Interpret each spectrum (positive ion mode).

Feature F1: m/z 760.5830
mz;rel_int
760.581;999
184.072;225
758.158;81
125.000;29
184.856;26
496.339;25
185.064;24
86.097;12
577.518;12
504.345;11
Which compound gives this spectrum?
[M+H]+ of PC 34:1, C42H82NO8P (rule-based lipid annotation). Sum composition; the individual chains are not resolved. Elutes at 400 s.
Peak assignments: 86.097 = C5H12N+; 125.000 = C2H6O4P+; 184.072 = C9H12O4+•; 496.339 = C24H51NO7P+; 504.345 = C26H51NO6P+; 577.518 = C37H69O4+ loss of C5H14NO4P; 760.581 = C42H83NO8P+ precursor

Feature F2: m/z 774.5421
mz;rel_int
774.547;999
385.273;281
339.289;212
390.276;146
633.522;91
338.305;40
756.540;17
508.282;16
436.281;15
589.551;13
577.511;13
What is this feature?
Likely formula C45H76NO7P ([M+H]+, ion C45H77NO7P+). Confidence 0.96. Elutes at 403 s.
Peak assignments: 338.305 = C21H40NO2+; 339.289 = C21H39O3+; 390.276 = C20H41NO4P+; 436.281 = C21H43NO6P+; 508.282 = C27H43NO6P+; 774.547 = C45H77NO7P+ precursor

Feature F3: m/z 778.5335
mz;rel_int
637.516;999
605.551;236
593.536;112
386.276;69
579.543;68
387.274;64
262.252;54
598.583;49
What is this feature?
phosphatidylethanolamine; PE 39:6; C44H76NO8P; [M+H]+. Only the total of carbons and double bonds is known. Elutes at 398 s.
Peak assignments: 262.252 = C18H32N+; 605.551 = C39H73O4+ loss of C5H4NO4P

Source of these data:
Source: Mus musculus
Time: 16 weeks of age
Strain: C57BL/6
Material: dorsal root ganglia
Treatment: high-fat diet plus streptozotocin
Title: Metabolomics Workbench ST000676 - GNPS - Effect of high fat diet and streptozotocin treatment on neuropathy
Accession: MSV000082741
